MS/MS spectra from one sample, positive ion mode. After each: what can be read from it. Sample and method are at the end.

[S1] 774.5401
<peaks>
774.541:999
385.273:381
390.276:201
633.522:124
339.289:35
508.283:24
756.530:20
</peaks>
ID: Assigned ions: 756.530 C45H75NO6P+, 508.283 C27H43NO6P+, 339.289 C21H39O3+. C45H77NO7P+; most likely C45H76NO7P as [M+H]+. No structure assigned. Likely class: Glycerophospholipids. Retention 6.7 min.

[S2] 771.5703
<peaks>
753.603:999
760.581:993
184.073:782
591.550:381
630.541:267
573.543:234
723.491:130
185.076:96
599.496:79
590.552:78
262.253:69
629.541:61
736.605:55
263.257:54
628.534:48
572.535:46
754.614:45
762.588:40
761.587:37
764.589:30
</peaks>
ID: Not annotated. Retention 6.8 min.

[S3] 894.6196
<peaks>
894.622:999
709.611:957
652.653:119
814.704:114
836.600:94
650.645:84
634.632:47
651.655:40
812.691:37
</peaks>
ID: Peaks explained: 650.645 C42H84NO3+, 634.632 C45H80N+. Level 3: PS 44:5 | C50H88NO10P | [M+H]+. Retention 6.8 min.

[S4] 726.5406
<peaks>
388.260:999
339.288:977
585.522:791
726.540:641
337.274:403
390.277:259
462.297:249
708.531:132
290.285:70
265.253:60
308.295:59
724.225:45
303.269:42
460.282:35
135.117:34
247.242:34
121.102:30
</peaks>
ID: Peaks explained: 585.522 C39H69O3+, 388.260 C20H39NO4P+, 339.288 C21H39O3+. C41H77NO7P+; most likely C41H76NO7P as [M+H]+. No structure assigned. Likely class: Glycerophospholipids. Retention 6.9 min.

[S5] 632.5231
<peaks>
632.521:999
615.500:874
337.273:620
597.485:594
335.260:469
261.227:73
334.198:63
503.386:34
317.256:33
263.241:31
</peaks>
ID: Assigned ions: 615.500 C39H67O5+, 597.485 C39H65O4+, 337.273 C21H37O3+, 335.260 C21H35O3+. Head-group and chain ions give diacylglycerol: DG 18:2_18:3, C39H66O5, [M+NH4]+. Retention 6.9 min.

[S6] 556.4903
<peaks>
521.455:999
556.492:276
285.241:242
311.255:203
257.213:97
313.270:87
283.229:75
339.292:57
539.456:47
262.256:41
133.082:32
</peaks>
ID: Fragment formulas: 521.455 C33H61O4+, 339.292 C21H39O3+, 285.241 C17H33O3+, 257.213 C15H29O3+. [M+NH4]+ of DG 30:1, C33H62O5 (rule-based lipid annotation). Retention 6.9 min.

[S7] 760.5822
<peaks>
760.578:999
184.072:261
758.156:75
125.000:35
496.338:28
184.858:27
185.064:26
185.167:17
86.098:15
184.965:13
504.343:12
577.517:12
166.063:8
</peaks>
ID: Peaks explained: 184.072 C5H15NO4P+, 125.000 C2H6O4P+. Level 3: PC 34:1 | C42H82NO8P | [M+H]+. May be an in-source fragment of S2. Retention 6.8 min.

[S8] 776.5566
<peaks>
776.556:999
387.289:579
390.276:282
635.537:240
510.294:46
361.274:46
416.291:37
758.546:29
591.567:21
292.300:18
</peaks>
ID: C45H79NO7P+; most likely C45H78NO7P as [M+H]+. No structure assigned. Likely class: Glycerophospholipids. Retention 6.9 min.

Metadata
Source: Mus musculus
Sample metadata: material: sciatic nerve; health: diabetic; genotype: db/db; enos background: +/+
Project: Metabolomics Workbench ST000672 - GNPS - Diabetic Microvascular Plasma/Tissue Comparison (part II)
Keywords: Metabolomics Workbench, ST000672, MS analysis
